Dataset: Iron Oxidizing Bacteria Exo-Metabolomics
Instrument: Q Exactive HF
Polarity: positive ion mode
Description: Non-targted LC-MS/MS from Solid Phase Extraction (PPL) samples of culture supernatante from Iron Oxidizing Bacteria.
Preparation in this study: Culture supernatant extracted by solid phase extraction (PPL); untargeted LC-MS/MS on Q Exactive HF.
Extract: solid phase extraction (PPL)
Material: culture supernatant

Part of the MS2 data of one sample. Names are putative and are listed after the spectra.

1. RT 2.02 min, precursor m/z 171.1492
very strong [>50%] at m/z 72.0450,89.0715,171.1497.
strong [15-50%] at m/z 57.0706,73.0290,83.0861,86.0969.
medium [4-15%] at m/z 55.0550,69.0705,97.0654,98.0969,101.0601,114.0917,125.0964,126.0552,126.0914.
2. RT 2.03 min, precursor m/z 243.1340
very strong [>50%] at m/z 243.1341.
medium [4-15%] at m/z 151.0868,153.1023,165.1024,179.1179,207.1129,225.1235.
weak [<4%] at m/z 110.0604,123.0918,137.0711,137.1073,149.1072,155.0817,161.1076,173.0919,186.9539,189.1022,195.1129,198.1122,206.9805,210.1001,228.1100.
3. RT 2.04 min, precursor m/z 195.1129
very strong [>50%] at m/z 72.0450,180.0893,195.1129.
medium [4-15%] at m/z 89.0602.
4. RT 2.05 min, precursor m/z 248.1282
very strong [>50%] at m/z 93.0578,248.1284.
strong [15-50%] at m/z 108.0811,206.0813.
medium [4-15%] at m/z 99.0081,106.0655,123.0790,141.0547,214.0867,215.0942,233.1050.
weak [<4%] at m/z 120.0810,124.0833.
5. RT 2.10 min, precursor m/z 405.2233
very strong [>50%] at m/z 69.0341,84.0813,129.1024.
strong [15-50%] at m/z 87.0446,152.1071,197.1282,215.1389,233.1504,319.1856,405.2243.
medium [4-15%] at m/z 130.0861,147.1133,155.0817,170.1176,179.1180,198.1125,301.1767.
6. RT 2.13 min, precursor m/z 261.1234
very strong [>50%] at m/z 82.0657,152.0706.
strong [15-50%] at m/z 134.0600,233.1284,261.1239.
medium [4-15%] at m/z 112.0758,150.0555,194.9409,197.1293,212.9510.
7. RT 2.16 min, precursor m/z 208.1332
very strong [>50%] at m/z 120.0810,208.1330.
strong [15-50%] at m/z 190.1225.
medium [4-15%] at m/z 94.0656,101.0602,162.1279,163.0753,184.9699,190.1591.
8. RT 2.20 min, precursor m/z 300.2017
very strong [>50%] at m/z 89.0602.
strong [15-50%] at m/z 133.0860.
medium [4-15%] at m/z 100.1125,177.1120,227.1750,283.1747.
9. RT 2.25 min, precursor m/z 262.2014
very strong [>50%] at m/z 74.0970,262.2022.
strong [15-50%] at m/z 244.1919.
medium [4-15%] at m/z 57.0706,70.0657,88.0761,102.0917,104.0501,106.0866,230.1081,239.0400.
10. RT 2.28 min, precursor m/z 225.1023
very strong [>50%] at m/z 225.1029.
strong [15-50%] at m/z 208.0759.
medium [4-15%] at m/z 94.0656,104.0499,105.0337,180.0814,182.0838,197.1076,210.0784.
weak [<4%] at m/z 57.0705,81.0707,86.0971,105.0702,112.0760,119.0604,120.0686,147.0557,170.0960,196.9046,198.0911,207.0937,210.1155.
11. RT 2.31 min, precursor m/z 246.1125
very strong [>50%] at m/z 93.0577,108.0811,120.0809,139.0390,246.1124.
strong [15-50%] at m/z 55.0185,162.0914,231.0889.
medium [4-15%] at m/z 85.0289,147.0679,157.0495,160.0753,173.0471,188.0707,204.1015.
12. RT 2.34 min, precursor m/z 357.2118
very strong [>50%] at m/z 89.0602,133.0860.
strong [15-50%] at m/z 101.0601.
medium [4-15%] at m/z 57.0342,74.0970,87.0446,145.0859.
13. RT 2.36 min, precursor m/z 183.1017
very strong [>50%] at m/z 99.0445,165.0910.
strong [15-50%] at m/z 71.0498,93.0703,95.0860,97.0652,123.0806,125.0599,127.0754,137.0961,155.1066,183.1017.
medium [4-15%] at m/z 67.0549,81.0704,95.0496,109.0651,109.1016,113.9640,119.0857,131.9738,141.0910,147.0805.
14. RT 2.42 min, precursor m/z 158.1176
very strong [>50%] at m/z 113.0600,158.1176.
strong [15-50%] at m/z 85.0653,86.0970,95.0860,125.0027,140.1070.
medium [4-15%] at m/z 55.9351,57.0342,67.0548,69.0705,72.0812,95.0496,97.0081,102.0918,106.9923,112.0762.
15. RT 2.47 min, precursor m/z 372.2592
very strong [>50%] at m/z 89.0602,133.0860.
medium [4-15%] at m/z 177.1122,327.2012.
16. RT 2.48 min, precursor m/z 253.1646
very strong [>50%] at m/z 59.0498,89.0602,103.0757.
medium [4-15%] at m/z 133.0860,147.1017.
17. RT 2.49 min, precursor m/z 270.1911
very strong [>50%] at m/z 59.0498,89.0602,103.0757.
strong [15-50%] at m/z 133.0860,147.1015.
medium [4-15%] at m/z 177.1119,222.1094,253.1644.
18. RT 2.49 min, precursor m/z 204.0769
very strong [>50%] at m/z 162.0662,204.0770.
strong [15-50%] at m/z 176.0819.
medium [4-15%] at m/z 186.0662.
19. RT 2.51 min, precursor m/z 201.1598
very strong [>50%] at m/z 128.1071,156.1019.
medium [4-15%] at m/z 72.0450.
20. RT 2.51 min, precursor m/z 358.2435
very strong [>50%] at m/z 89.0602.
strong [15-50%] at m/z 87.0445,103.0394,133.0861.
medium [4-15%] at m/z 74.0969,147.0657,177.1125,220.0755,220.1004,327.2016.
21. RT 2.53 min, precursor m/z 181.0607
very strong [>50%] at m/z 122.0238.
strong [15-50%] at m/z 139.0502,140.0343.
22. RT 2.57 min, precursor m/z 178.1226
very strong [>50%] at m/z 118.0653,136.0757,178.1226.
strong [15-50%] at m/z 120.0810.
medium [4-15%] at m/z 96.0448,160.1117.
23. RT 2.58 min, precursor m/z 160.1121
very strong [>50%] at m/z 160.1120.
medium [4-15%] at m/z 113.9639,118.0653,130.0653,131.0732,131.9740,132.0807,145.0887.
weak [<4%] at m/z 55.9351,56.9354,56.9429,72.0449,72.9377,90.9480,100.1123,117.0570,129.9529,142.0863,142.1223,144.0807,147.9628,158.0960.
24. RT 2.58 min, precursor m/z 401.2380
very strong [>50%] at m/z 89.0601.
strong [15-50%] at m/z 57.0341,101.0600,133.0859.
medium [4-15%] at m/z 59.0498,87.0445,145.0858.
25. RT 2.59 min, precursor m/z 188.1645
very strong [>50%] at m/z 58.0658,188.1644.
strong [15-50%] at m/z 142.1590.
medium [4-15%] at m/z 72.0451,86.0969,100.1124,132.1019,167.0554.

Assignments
1 (171.1492): Ion C9H19N2O+, likely [M+H]+ of C9H18N2O; structure open.
Peaks: 55.0550 = C4H7+ | 57.0706 = C4H9+ | 69.0705 = C5H9+ | 72.0450 = C3H6NO+ (loss of C6H13N) | 83.0861 = C6H11+ (loss of C3H8N2O) | 86.0969 = C5H12N+ (loss of C4H7NO) | 89.0715 = C3H9N2O+ (loss of C6H10) | 97.0654 = C6H9O+ (loss of C3H10N2) | 98.0969 = C6H12N+ (loss of C3H7NO) | 114.0917 = C6H12NO+ (loss of C3H7N) | 125.0964 = C8H13O+ (loss of CH6N2) | 126.0914 = C7H12NO+ (loss of C2H7N) | 171.1497 = precursor
Ranked candidates for C9H18N2O [M+H]+: 3-Cyclohexyl-1,1-dimethylurea, CN(C)C(=O)NC1CCCCC1: 41% | none of these: 59%
2 (243.1340): Ion C11H19N2O4+, likely [M+H]+ of C11H18N2O4; structure open. Confidence 0.95.
Peaks: 110.0604 = C6H8NO+ | 123.0918 = C7H11N2+ | 137.0711 = C7H9N2O+ | 137.1073 = C8H13N2+ | 149.1072 = C9H13N2+ (loss of C2H6O4) | 151.0868 = C8H11N2O+ (loss of C3H8O3) | 153.1023 = C8H13N2O+ (loss of C3H6O3) | 155.0817 = C7H11N2O2+ (loss of C4H8O2) | 161.1076 = C10H13N2+ (loss of CH6O4) | 165.1024 = C9H13N2O+ (loss of C2H6O3) | 173.0919 = C7H13N2O3+ (loss of C4H6O) | 179.1179 = C10H15N2O+ (loss of CH2O2 + H2O) | 189.1022 = C11H13N2O+ (loss of 3 H2O) | 195.1129 = C10H15N2O2+ (loss of CH4O2) | 198.1122 = C10H16NO3+ (loss of CH3NO) | 207.1129 = C11H15N2O2+ (loss of 2 H2O) | 210.1001 = C10H14N2O3+• | 225.1235 = C11H17N2O3+ (loss of H2O) | 243.1341 = precursor
3 (195.1129): Ion formula C10H15N2O2+; adduct and structure open. Confidence 1.00.
Peaks: 72.0450 = C3H6NO+ | 180.0893 = C9H12N2O2+• | 195.1129 = precursor
4 (248.1282): Ion C14H18NO3+, likely [M+H]+ of C14H17NO3; structure open. Confidence 0.94.
Peaks: 93.0578 = C6H7N+• | 99.0081 = C4H3O3+ | 106.0655 = C7H8N+ | 108.0811 = C7H10N+ | 120.0810 = C8H10N+ | 141.0547 = C7H9O3+ | 206.0813 = C11H12NO3+ (loss of C3H6) | 214.0867 = C13H12NO2+ (loss of CH6O) | 215.0942 = C13H13NO2+• | 233.1050 = C13H15NO3+• | 248.1284 = precursor
5 (405.2233): Ion C18H33N2O8+, likely [M+H]+ of C18H32N2O8; structure open. Confidence 0.98.
Peaks: 69.0341 = C4H5O+ | 84.0813 = C5H10N+ | 87.0446 = C4H7O2+ | 129.1024 = C6H13N2O+ | 130.0861 = C6H12NO2+ | 147.1133 = C6H15N2O2+ | 152.1071 = C9H14NO+ | 155.0817 = C7H11N2O2+ | 170.1176 = C9H16NO2+ | 179.1180 = C10H15N2O+ | 197.1282 = C10H17N2O2+ | 198.1125 = C10H16NO3+ | 215.1389 = C10H19N2O3+ | 233.1504 = C10H21N2O4+ | 301.1767 = C14H25N2O5+ | 405.2243 = precursor
6 (261.1234): Ion formula C14H17N2O3+; adduct and structure open.
Peaks: 82.0657 = C5H8N+ | 112.0758 = C6H10NO+ | 134.0600 = C8H8NO+ | 150.0555 = C8H8NO2+ | 152.0706 = C8H10NO2+ | 233.1284 = C13H17N2O2+ (loss of CO) | 261.1239 = precursor
7 (208.1332): Ion formula C12H18NO2+; adduct and structure open.
Peaks: 94.0656 = C6H8N+ | 101.0602 = C5H9O2+ | 120.0810 = C8H10N+ (loss of C4H8O2) | 162.1279 = C11H16N+ (loss of CH2O2) | 163.0753 = C10H11O2+ (loss of C2H7N) | 190.1225 = C12H16NO+ (loss of H2O) | 208.1330 = precursor
8 (300.2017): Best structure, with high confidence: Hexaethylene glycol, OCCOCCOCCOCCOCCOCCO (C12H26O7, [M+NH4]+). Confidence 0.93.
Peaks: 89.0602 = C4H9O2+ from *CCOCCO | 133.0860 = C6H13O3+ from *CCOCCOCCO
Ranked candidates for C12H26O7 [M+NH4]+: Hexaethylene glycol, OCCOCCOCCOCCOCCOCCO: 93% | none of these: 7%
9 (262.2014): Ion formula C13H28NO4+; adduct and structure open. May be an in-source fragment. Confidence 0.93.
Peaks: 57.0706 = C4H9+ | 70.0657 = C4H8N+ | 74.0970 = C4H12N+ | 88.0761 = C4H10NO+ | 102.0917 = C5H12NO+ | 104.0501 = C7H6N+ | 106.0866 = C4H12NO2+ | 244.1919 = C13H26NO3+ (loss of H2O) | 262.2022 = precursor
10 (225.1023): Ion formula C14H13N2O+; adduct and structure open.
Peaks: 81.0707 = C6H9+ | 94.0656 = C6H8N+ | 104.0499 = C7H6N+ | 105.0337 = C7H5O+ | 105.0702 = C8H9+ | 119.0604 = C7H7N2+ | 120.0686 = C7H8N2+• | 147.0557 = C8H7N2O+ (loss of C6H6) | 170.0960 = C12H12N+ (loss of C2HNO) | 180.0814 = C13H10N+ (loss of CH3NO) | 182.0838 = C12H10N2+• | 197.1076 = C13H13N2+ (loss of CO) | 198.0911 = C13H12NO+ (loss of HCN) | 208.0759 = C14H10NO+ (loss of NH3) | 225.1029 = precursor
11 (246.1125): Ion formula C14H16NO3+; adduct and structure open. Confidence 0.94.
Peaks: 55.0185 = C3H3O+ | 85.0289 = C4H5O2+ | 93.0577 = C6H7N+• | 108.0811 = C7H10N+ | 120.0809 = C8H10N+ | 139.0390 = C7H7O3+ | 160.0753 = C10H10NO+ (loss of C4H6O2) | 162.0914 = C10H12NO+ (loss of C4H4O2) | 173.0471 = C10H7NO2+• | 188.0707 = C11H10NO2+ (loss of C3H6O) | 231.0889 = C13H13NO3+• | 246.1124 = precursor
12 (357.2118): Ion C15H33O9+, likely [M+H]+ of C15H32O9; structure open. Confidence 0.99.
Peaks: 57.0342 = C3H5O+ | 87.0446 = C4H7O2+ | 89.0602 = C4H9O2+ | 101.0601 = C5H9O2+ | 133.0860 = C6H13O3+ | 145.0859 = C7H13O3+
Ranked candidates for C15H32O9 [M+H]+: 1,3-bis[2-[2-(2-hydroxyethoxy)ethoxy]ethoxy]propan-2-ol, OCCOCCOCCOCC(O)COCCOCCOCCO: 16% | none of these: 84%
13 (183.1017): Ion formula C10H15O3+; adduct and structure open.
Peaks: 67.0549 = C5H7+ | 71.0498 = C4H7O+ | 81.0704 = C6H9+ | 93.0703 = C7H9+ (loss of C3H6O3) | 95.0496 = C6H7O+ (loss of C4H8O2) | 95.0860 = C7H11+ (loss of C3H4O3) | 97.0652 = C6H9O+ (loss of C4H6O2) | 99.0445 = C5H7O2+ (loss of C5H8O) | 109.0651 = C7H9O+ (loss of C3H6O2) | 109.1016 = C8H13+ (loss of C2H2O3) | 119.0857 = C9H11+ (loss of CH2O2 + H2O) | 123.0806 = C8H11O+ (loss of C2H4O2) | 125.0599 = C7H9O2+ (loss of C3H6O) | 127.0754 = C7H11O2+ (loss of C3H4O) | 137.0961 = C9H13O+ (loss of CH2O2) | 141.0910 = C8H13O2+ (loss of C2H2O) | 147.0805 = C10H11O+ (loss of 2 H2O) | 155.1066 = C9H15O2+ (loss of CO) | 165.0910 = C10H13O2+ (loss of H2O) | 183.1017 = precursor
14 (158.1176): Ion formula C8H16NO2+; adduct and structure open. Confidence 0.99.
Peaks: 57.0342 = C3H5O+ | 67.0548 = C5H7+ (loss of C3H9NO2) | 69.0705 = C5H9+ (loss of C3H7NO2) | 72.0812 = C4H10N+ (loss of C4H6O2) | 85.0653 = C5H9O+ (loss of C3H7NO) | 86.0970 = C5H12N+ (loss of C3H4O2) | 95.0496 = C6H7O+ (loss of C2H9NO) | 95.0860 = C7H11+ (loss of CH5NO2) | 102.0918 = C5H12NO+ (loss of C3H4O) | 112.0762 = C6H10NO+ (loss of C2H6O) | 113.0600 = C6H9O2+ (loss of C2H7N) | 140.1070 = C8H14NO+ (loss of H2O) | 158.1176 = precursor
15 (372.2592): Ion C16H38NO8+, likely [M+NH4]+ of C16H34O8; structure open. Confidence 0.94.
Peaks: 89.0602 = C4H9O2+ | 133.0860 = C6H13O3+ | 177.1122 = C8H17O4+
Ranked candidates for C16H34O8 [M+NH4]+: CCOCCOCCOCCOCCOCCOCCOCCO: 20% | none of these: 80%
16 (253.1646): C11H24O6, seen as [M+H]+. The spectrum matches 2,5,8,11,14-Pentaoxahexadecan-16-ol, COCCOCCOCCOCCOCCO (MSI level 2).
Peaks: 59.0498 = C3H7O+ | 89.0602 = C4H9O2+ | 103.0757 = C5H11O2+ from *CCOCCOC | 133.0860 = C6H13O3+ | 147.1017 = C7H15O3+ from *CCOCCOCCOC
17 (270.1911): Best structure, with high confidence: 2,5,8,11,14-Pentaoxahexadecan-16-ol, COCCOCCOCCOCCOCCO (C11H24O6, [M+NH4]+). Likely class: Organooxygen compounds. Confidence 0.90.
Peaks: 59.0498 = C3H7O+ | 89.0602 = C4H9O2+ | 103.0757 = C5H11O2+ from *CCOCCOC | 133.0860 = C6H13O3+ | 147.1015 = C7H15O3+ from *CCOCCOCCOC | 177.1119 = C8H17O4+ (loss of C3H11NO2) | 253.1644 = C11H25O6+ (loss of NH3)
Ranked candidates for C11H24O6 [M+NH4]+: 2,5,8,11,14-Pentaoxahexadecan-16-ol, COCCOCCOCCOCCOCCO: 90% | none of these: 10%
18 (204.0769): Ion formula C10H10N3O2+; adduct and structure open. Confidence 0.97.
Peaks: 162.0662 = C8H8N3O+ (loss of C2H2O) | 176.0819 = C9H10N3O+ (loss of CO) | 186.0662 = C10H8N3O+ (loss of H2O) | 204.0770 = precursor
19 (201.1598): Ion C10H21N2O2+, likely [M+H]+ of C10H20N2O2; structure open. Confidence 0.83.
Peaks: 72.0450 = C3H6NO+ | 128.1071 = C7H14NO+ (loss of C3H7NO) | 156.1019 = C8H14NO2+ (loss of C2H7N)
20 (358.2435): Ion C15H36NO8+, likely [M+NH4]+ of C15H32O8; structure open. Confidence 0.95.
Peaks: 87.0445 = C4H7O2+ | 89.0602 = C4H9O2+ | 103.0394 = C4H7O3+ | 133.0861 = C6H13O3+ | 147.0657 = C6H11O4+ | 177.1125 = C8H17O4+ | 327.2016 = C14H31O8+ (loss of CH5N)
Ranked candidates for C15H32O8 [M+NH4]+: COCCOCCOCCOCCOCCOCCOCCO: 30% | OCCCOCCOCCOCCOCCOCCOCCO: 19% | CC(O)COCCOCCOCCOCCOCCOCCO: 17% | CC(CO)OCCOCCOCCOCCOCCOCCO (in silico): 3% | none of these: 31%
21 (181.0607): Ion formula C8H9N2O3+; adduct and structure open.
Peaks: 122.0238 = C6H4NO2+ (loss of C2H5NO) | 139.0502 = C6H7N2O2+ (loss of C2H2O) | 140.0343 = C6H6NO3+ (loss of C2H3N)
22 (178.1226): Ion C11H16NO+, likely [M+H]+ of C11H15NO; structure open.
Peaks: 96.0448 = C5H6NO+ (loss of C6H10) | 118.0653 = C8H8N+ (loss of C3H8O) | 120.0810 = C8H10N+ (loss of C3H6O) | 136.0757 = C8H10NO+ (loss of C3H6) | 160.1117 = C11H14N+ (loss of H2O) | 178.1226 = precursor
23 (160.1121): Ion formula C11H14N+; adduct and structure open.
Peaks: 118.0653 = C8H8N+ (loss of C3H6) | 130.0653 = C9H8N+ (loss of C2H6) | 131.0732 = C9H9N+• | 132.0807 = C9H10N+ (loss of C2H4) | 144.0807 = C10H10N+ (loss of CH4) | 145.0887 = C10H11N+• | 160.1120 = precursor
24 (401.2380): Ion C17H37O10+, likely [M+H]+ of C17H36O10; structure open.
Peaks: 57.0341 = C3H5O+ | 59.0498 = C3H7O+ | 87.0445 = C4H7O2+ | 89.0601 = C4H9O2+ | 101.0600 = C5H9O2+ | 133.0859 = C6H13O3+ | 145.0858 = C7H13O3+
Ranked candidates for C17H36O10 [M+H]+: OCCOCCOCCOCCOCC(O)COCCOCCOCCO (in silico): 8% | OCCOCCOCCOCCOCC(CO)OCCOCCOCCO (in silico): 3% | none of these: 89%
25 (188.1645): Ion C10H22NO2+, likely [M+H]+ of C10H21NO2; structure open. Likely class: Carboxylic acids and derivatives.
Peaks: 58.0658 = C3H8N+ | 72.0451 = C3H6NO+ | 86.0969 = C5H12N+ | 100.1124 = C6H14N+ (loss of C4H8O2) | 132.1019 = C6H14NO2+ (loss of C4H8) | 142.1590 = C9H20N+ (loss of CH2O2) | 188.1644 = precursor
Ranked candidates for C10H21NO2 [M+H]+: 2-(dibutylamino)acetic acid, CCCCN(CCCC)CC(=O)O: 41% | none of these: 59%
